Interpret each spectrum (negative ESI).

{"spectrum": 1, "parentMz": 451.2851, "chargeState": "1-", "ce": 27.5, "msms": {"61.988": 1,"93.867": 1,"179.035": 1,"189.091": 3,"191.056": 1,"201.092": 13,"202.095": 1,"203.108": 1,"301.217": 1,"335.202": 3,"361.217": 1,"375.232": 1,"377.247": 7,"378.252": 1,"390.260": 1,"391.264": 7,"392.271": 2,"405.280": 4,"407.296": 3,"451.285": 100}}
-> Composition C29H39O4-; not identified further.
Annotated peaks: 201.092: C13H13O2-; 301.217: C20H29O2-; 335.202: C23H27O2-; 361.217: C25H29O2- (C4H10O2 lost); 391.264: C27H35O2- (C2H4O2 lost); 405.280: C28H37O2- (CH2O2 lost); 407.296: C28H39O2- (CO2 lost); 451.285: C29H39O4- (precursor)

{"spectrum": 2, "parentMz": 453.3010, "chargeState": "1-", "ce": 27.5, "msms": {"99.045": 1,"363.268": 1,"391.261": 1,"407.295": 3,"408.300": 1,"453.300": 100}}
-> Composition C29H41O4-; not identified further.
Annotated peaks: 99.045: C5H7O2-; 407.295: C28H39O2- (CH2O2 lost); 453.300: C29H41O4- (precursor)

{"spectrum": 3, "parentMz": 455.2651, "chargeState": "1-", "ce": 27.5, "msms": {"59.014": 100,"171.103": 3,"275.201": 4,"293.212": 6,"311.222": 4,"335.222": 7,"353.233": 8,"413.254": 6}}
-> Ion C24H39O8-, likely [M-H]- of C24H40O8; structure open. Class: Carboxylic acids and derivatives.
Annotated peaks: 59.014: C2H3O2-; 293.212: C18H29O3-; 311.222: C18H31O4-; 413.254: C22H37O7- (C2H2O lost)
Chance of each structure for C24H40O8 [M-H]-: 9,12,13-triacetyloxyoctadec-10-enoic acid, CCCCCC(OC(C)=O)C(C=CC(CCCCCCCC(=O)O)OC(C)=O)OC(C)=O: 0.34; CCCCCC(C=CC(OC(C)=O)C(CCCCCCCC(=O)O)OC(C)=O)OC(C)=O (in silico): 0.12; not listed: 0.54

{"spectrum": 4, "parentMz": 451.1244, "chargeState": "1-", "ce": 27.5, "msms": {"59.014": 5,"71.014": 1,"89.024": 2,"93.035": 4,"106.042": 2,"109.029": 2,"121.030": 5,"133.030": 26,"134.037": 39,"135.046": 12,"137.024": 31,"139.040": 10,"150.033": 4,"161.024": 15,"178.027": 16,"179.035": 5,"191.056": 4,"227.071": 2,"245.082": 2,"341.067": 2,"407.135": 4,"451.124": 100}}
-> Ion C21H23O11-, likely [M-H]- of C21H24O11; structure open.
Annotated peaks: 59.014: C2H3O2-; 89.024: C3H5O3-; 93.035: C6H5O-; 109.029: C6H5O2-; 121.030: C7H5O2-; 133.030: C8H5O2-; 134.037: C8H6O2-•; 135.046: C8H7O2-; 137.024: C7H5O3-; 139.040: C7H7O3-; 150.033: C8H6O3-•; 161.024: C9H5O3-; 178.027: C9H6O4-•; 179.035: C9H7O4-; 191.056: C7H11O6-; 227.071: C14H11O3-; 245.082: C14H13O4-; 341.067: C18H13O7-; 407.135: C20H23O9- (CO2 lost); 451.124: C21H23O11- (precursor)
Chance of each structure for C21H24O11 [M-H]-: CC1=CC(=O)OCC1OC(=O)C=Cc1ccc(OC2OC(CO)C(O)C(O)C2O)c(O)c1: 0.21; Catechin 3-O-glucose, OCC1OC(OC2Cc3c(O)cc(O)cc3OC2c2ccc(O)c(O)c2)C(O)C(O)C1O: 0.05; not listed: 0.74

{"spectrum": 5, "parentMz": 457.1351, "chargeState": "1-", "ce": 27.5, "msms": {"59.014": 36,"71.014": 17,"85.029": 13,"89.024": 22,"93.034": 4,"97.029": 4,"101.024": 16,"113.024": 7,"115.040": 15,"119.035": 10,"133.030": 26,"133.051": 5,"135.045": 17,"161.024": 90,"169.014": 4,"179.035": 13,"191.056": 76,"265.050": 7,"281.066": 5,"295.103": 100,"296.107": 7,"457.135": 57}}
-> Composition C20H25O12-; not identified further.
Annotated peaks: 59.014: C2H3O2-; 71.014: C3H3O2-; 85.029: C4H5O2-; 89.024: C3H5O3-; 93.034: C6H5O-; 97.029: C5H5O2-; 101.024: C4H5O3-; 113.024: C5H5O3-; 115.040: C5H7O3-; 119.035: C4H7O4-; 133.030: C8H5O2-; 133.051: C5H9O4-; 135.045: C8H7O2-; 161.024: C9H5O3-; 169.014: C7H5O5-; 179.035: C9H7O4-; 191.056: C7H11O6-; 281.066: C13H13O7-; 295.103: C11H19O9-; 457.135: C20H25O12- (precursor)

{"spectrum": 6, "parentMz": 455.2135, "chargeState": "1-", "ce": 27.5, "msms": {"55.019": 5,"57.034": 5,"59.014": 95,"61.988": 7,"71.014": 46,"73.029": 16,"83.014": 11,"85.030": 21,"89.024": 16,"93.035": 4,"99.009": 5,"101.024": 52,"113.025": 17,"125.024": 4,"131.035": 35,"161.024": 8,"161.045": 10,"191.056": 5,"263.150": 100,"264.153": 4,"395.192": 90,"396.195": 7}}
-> Composition C19H35O12-; not identified further.
Annotated peaks: 55.019: C3H3O-; 57.034: C3H5O-; 59.014: C2H3O2-; 71.014: C3H3O2-; 73.029: C3H5O2-; 83.014: C4H3O2-; 85.030: C4H5O2-; 89.024: C3H5O3-; 99.009: C4H3O3-; 101.024: C4H5O3-; 113.025: C5H5O3-; 125.024: C6H5O3-; 131.035: C5H7O4-; 161.024: C9H5O3-; 161.045: C6H9O5-; 191.056: C7H11O6-; 263.150: C12H23O6-; 395.192: C17H31O10- (C2H4O2 lost)

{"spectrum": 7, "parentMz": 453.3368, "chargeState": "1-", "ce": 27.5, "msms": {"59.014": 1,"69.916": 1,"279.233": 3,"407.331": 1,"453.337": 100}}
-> Composition C30H45O3-; not identified further.
Annotated peaks: 59.014: C2H3O2-; 279.233: C18H31O2-; 453.337: C30H45O3- (precursor)

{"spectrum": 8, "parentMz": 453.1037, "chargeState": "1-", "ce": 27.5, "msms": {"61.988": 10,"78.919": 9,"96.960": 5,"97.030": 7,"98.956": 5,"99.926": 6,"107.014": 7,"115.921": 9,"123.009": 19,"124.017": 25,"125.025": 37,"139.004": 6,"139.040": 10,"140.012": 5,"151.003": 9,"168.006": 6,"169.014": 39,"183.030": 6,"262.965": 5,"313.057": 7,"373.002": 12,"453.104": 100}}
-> Composition C20H21O12-; not identified further. Class: Organooxygen compounds.
Annotated peaks: 97.030: C5H5O2-; 124.017: C6H4O3-•; 125.025: C6H5O3-; 139.040: C7H7O3-; 140.012: C6H4O4-•; 168.006: C7H4O5-•; 169.014: C7H5O5-; 183.030: C8H7O5-; 313.057: C13H13O9-; 453.104: C20H21O12- (precursor)

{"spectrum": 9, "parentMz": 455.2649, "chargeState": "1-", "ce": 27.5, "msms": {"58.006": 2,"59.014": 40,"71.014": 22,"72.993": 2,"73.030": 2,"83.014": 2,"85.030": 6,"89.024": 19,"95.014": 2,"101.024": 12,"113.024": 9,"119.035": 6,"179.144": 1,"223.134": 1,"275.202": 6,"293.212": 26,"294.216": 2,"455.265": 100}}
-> Ion C24H39O8-, likely [M-H]- of C24H40O8; structure open.
Annotated peaks: 59.014: C2H3O2-; 71.014: C3H3O2-; 72.993: C2HO3-; 73.030: C3H5O2-; 83.014: C4H3O2-; 85.030: C4H5O2-; 89.024: C3H5O3-; 95.014: C5H3O2-; 101.024: C4H5O3-; 113.024: C5H5O3-; 119.035: C4H7O4-; 275.202: C18H27O2-; 293.212: C18H29O3-; 455.265: C24H39O8- (precursor)

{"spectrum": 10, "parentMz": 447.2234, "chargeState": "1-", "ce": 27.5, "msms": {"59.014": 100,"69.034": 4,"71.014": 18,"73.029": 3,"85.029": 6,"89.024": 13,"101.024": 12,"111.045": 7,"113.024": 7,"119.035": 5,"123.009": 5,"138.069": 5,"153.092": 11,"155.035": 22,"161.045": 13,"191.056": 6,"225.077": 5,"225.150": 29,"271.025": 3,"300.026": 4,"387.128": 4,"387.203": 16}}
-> Level 3: related to the [M+HCOO]- ion of Dihydroroseoside, CC(C=CC1(O)C(C)CC(=O)CC1(C)C)OC1OC(CO)C(O)C(O)C1O, with +CH2 (+14.0157 Da). Formula C20H34O8, [M+HCOO]-. Probably one more CH2 (methylated form or homolog); the site is not known. Treat the relationship as a lead only. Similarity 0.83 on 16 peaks.
Annotated peaks: 59.014: C2H3O2-; 69.034: C4H5O-; 71.014: C3H3O2-; 73.029: C3H5O2-; 85.029: C4H5O2-; 89.024: C3H5O3-; 101.024: C4H5O3-; 113.024: C5H5O3-; 119.035: C4H7O4-; 153.092: C9H13O2-; 161.045: C6H9O5-; 225.150: C13H21O3-; 387.203: C19H31O8- (C2H4O2 lost)

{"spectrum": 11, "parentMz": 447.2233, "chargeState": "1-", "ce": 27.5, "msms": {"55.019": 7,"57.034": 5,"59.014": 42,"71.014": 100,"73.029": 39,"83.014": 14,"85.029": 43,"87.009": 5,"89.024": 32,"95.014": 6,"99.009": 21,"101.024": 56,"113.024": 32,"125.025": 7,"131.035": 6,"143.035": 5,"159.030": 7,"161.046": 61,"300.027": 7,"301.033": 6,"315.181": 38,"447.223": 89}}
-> Ion C21H35O10-, likely [M-H]- of C21H36O10; structure open. Class: Prenol lipids.
Annotated peaks: 55.019: C3H3O-; 57.034: C3H5O-; 59.014: C2H3O2-; 71.014: C3H3O2-; 73.029: C3H5O2-; 83.014: C4H3O2-; 85.029: C4H5O2-; 87.009: C3H3O3-; 89.024: C3H5O3-; 95.014: C5H3O2-; 99.009: C4H3O3-; 101.024: C4H5O3-; 113.024: C5H5O3-; 125.025: C6H5O3-; 131.035: C5H7O4-; 143.035: C6H7O4-; 159.030: C6H7O5-; 161.046: C6H9O5-; 315.181: C16H27O6-; 447.223: C21H35O10- (precursor)

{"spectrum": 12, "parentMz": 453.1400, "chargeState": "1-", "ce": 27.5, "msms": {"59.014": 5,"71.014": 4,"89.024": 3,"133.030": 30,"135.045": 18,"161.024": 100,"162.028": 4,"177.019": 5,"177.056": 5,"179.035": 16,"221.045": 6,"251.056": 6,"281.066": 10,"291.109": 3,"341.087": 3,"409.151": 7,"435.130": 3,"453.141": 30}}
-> Ion C21H25O11-, likely [M-H]- of C21H26O11; structure open.
Annotated peaks: 59.014: C2H3O2-; 71.014: C3H3O2-; 133.030: C8H5O2-; 135.045: C8H7O2-; 161.024: C9H5O3-; 177.019: C9H5O4-; 177.056: C10H9O3-; 179.035: C9H7O4-; 221.045: C11H9O5-; 251.056: C12H11O6-; 409.151: C20H25O9- (CO2 lost); 453.141: C21H25O11- (precursor)
Chance of each structure for C21H26O11 [M-H]-: CC1CC(OC2OC(COC(=O)C=Cc3ccc(O)c(O)c3)C(O)C(O)C2O)CC(=O)O1 (in silico): 0.13; O=C(O)CC=CCCOC1OC(COC(=O)C=Cc2ccc(O)c(O)c2)C(O)C(O)C1O (in silico): 0.03; not listed: 0.84

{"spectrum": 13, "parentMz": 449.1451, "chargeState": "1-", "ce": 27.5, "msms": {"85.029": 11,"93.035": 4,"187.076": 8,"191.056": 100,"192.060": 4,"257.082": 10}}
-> Ion C22H25O10-, likely [M-H]- of C22H26O10; structure open.
Annotated peaks: 85.029: C4H5O2-; 187.076: C12H11O2-; 191.056: C7H11O6-; 257.082: C15H13O4-

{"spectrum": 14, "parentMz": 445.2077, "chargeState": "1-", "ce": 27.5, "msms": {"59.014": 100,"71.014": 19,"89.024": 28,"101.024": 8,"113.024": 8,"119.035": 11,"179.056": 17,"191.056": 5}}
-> Ion C21H33O10-, likely [M-H]- of C21H34O10; structure open. Class: Prenol lipids.
Annotated peaks: 59.014: C2H3O2-; 71.014: C3H3O2-; 89.024: C3H5O3-; 101.024: C4H5O3-; 113.024: C5H5O3-; 119.035: C4H7O4-; 179.056: C6H11O6-; 191.056: C7H11O6-
Chance of each structure: CC(C=CC1(O)C(C)(C)CC(OC2OC(CO)C(O)C(O)C2O)CC1(C)O)=CC(=O)O as [M-H]-: 0.05; CC(=O)C=CC=C1C(C)(C)CC(OC2OC(CO)C(O)C(O)C2O)CC1(C)O as [M+HCOO]-: 0.04; CC(=CCC(COC1OC(CO)C(O)C(O)C1O)C(C)C(=O)O)CC1CC(C)C(=O)O1 as [M-H]-: 0.03; not listed: 0.88

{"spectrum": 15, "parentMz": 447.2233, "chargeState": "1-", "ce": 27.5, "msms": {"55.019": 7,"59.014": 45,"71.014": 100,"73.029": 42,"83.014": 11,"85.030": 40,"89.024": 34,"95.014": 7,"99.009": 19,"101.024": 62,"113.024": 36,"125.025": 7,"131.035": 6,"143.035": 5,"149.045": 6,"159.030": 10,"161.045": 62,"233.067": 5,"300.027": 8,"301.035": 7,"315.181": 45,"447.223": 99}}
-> Ion C21H35O10-, likely [M-H]- of C21H36O10; structure open. Class: Prenol lipids.
Annotated peaks: 55.019: C3H3O-; 59.014: C2H3O2-; 71.014: C3H3O2-; 73.029: C3H5O2-; 83.014: C4H3O2-; 85.030: C4H5O2-; 89.024: C3H5O3-; 95.014: C5H3O2-; 99.009: C4H3O3-; 101.024: C4H5O3-; 113.024: C5H5O3-; 125.025: C6H5O3-; 131.035: C5H7O4-; 143.035: C6H7O4-; 149.045: C5H9O5-; 159.030: C6H7O5-; 161.045: C6H9O5-; 233.067: C9H13O7-; 315.181: C16H27O6-; 447.223: C21H35O10- (precursor)

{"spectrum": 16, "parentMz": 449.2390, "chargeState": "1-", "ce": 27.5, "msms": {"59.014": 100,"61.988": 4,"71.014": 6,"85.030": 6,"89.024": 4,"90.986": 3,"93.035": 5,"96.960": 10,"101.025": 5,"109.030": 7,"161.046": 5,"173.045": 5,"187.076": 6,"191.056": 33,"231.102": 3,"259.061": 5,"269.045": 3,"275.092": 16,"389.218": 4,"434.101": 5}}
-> Composition C21H37O10-; not identified further.
Annotated peaks: 59.014: C2H3O2-; 71.014: C3H3O2-; 85.030: C4H5O2-; 93.035: C6H5O-; 101.025: C4H5O3-; 109.030: C6H5O2-; 161.046: C6H9O5-; 173.045: C7H9O5-; 191.056: C7H11O6-; 389.218: C19H33O8- (C2H4O2 lost)
Chance of each structure for C19H34O8 [M+CH3COO]-: 7-Megastigmene-3,6,9-triol 9-glucoside, CC(C=CC1(O)C(C)CC(O)CC1(C)C)OC1OC(CO)C(O)C(O)C1O: 0.09; Rehmaionoside B, CC(O)C=CC1(O)C(C)(C)CCCC1(C)OC1OC(CO)C(O)C(O)C1O: 0.04; not listed: 0.87

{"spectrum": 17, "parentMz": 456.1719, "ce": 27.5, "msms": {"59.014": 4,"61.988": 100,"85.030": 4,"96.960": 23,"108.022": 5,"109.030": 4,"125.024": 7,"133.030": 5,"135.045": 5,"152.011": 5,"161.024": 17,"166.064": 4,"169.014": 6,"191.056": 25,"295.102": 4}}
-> Unassigned.

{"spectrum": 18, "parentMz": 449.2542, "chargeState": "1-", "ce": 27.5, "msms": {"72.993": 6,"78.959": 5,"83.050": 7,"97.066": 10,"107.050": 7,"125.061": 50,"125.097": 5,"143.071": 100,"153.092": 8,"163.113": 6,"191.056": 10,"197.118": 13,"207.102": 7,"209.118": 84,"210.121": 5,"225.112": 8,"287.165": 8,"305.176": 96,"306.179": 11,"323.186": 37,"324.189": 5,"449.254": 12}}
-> Composition C25H37O7-; not identified further.
Annotated peaks: 72.993: C2HO3-; 83.050: C5H7O-; 97.066: C6H9O-; 107.050: C7H7O-; 125.061: C7H9O2-; 125.097: C8H13O-; 143.071: C7H11O3-; 153.092: C9H13O2-; 163.113: C11H15O-; 191.056: C7H11O6-; 197.118: C11H17O3-; 207.102: C12H15O3-; 209.118: C12H17O3-; 287.165: C18H23O3-; 305.176: C18H25O4-; 323.186: C18H27O5-; 449.254: C25H37O7- (precursor)

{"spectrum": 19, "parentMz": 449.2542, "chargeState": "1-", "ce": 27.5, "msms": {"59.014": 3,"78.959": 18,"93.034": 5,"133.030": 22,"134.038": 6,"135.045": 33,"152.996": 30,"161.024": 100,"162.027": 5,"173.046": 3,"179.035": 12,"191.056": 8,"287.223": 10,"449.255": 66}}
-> Ion C25H37O7-, likely [M-H]- of C25H38O7; structure open. Class: Cinnamic acids and derivatives.
Annotated peaks: 93.034: C6H5O-; 133.030: C8H5O2-; 135.045: C8H7O2-; 161.024: C9H5O3-; 179.035: C9H7O4-; 191.056: C7H11O6-; 287.223: C16H31O4-; 449.255: C25H37O7- (precursor)

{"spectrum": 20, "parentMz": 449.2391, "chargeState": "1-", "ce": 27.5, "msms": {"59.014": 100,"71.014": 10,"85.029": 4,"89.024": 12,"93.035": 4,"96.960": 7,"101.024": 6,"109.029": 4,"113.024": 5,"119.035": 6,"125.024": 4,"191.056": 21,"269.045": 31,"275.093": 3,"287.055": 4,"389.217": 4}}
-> Composition C21H37O10-; not identified further.
Annotated peaks: 59.014: C2H3O2-; 71.014: C3H3O2-; 85.029: C4H5O2-; 89.024: C3H5O3-; 93.035: C6H5O-; 101.024: C4H5O3-; 113.024: C5H5O3-; 119.035: C4H7O4-; 125.024: C6H5O3-; 191.056: C7H11O6-
Chance of each structure for C19H34O8 [M+CH3COO]-: 7-Megastigmene-3,6,9-triol 9-glucoside, CC(C=CC1(O)C(C)CC(O)CC1(C)C)OC1OC(CO)C(O)C(O)C1O: 0.09; Rehmaionoside B, CC(O)C=CC1(O)C(C)(C)CCCC1(C)OC1OC(CO)C(O)C(O)C1O: 0.04; not listed: 0.87

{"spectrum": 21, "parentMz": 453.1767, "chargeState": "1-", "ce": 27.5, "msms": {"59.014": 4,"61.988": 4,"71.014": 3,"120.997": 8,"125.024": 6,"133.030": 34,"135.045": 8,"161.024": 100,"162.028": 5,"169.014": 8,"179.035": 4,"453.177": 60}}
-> Ion C22H29O10-, likely [M-H]- of C22H30O10; structure open.
Annotated peaks: 125.024: C6H5O3-; 133.030: C8H5O2-; 135.045: C8H7O2-; 161.024: C9H5O3-; 169.014: C7H5O5-; 453.177: C22H29O10- (precursor)

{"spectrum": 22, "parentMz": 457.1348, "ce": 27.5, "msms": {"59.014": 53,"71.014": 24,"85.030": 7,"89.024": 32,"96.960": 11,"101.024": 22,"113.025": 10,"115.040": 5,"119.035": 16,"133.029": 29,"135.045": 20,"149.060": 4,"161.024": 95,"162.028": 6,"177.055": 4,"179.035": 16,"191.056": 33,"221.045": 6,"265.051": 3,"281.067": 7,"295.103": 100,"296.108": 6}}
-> Not annotated.

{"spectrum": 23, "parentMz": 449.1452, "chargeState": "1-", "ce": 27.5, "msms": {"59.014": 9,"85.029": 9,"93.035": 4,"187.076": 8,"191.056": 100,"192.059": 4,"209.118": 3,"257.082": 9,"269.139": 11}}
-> Ion C22H25O10-, likely [M-H]- of C22H26O10; structure open.
Annotated peaks: 59.014: C2H3O2-; 85.029: C4H5O2-; 93.035: C6H5O-; 187.076: C12H11O2-; 191.056: C7H11O6-; 257.082: C15H13O4-; 269.139: C14H21O5-

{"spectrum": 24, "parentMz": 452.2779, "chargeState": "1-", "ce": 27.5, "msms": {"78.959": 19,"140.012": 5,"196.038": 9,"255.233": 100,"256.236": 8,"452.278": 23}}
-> Lipid: LPE 16:0 (C21H44NO7P, [M-H]-).
Annotated peaks: 78.959: O3P-; 140.012: C2H7NO4P-; 196.038: C5H11NO5P-; 255.233: C16H31O2-; 452.278: C21H43NO7P- (precursor)

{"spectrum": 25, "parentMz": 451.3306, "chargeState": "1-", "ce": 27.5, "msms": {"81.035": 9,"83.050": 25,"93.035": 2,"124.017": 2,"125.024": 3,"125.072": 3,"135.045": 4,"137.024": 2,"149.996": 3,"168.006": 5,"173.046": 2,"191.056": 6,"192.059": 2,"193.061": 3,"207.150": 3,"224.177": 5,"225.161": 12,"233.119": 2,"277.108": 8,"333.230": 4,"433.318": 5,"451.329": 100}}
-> Composition C24H43N4O4-; not identified further.
Annotated peaks: 81.035: C5H5O-; 83.050: C5H7O-; 93.035: C6H5O-; 125.024: C6H5O3-; 125.072: C6H9N2O-; 135.045: C8H7O2-; 137.024: C7H5O3-; 207.150: C12H19N2O-; 224.177: C12H22N3O-; 225.161: C12H21N2O2-; 233.119: C14H17O3-; 333.230: C18H29N4O2-; 433.318: C24H41N4O3- (H2O lost); 451.329: C24H43N4O4- (precursor)

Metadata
Source given for the study: Nyssa sinensis
Acquired on: Q Exactive
Study: Reference metabolome of Nyssa sinensis, several tissues, redundant spectra removed
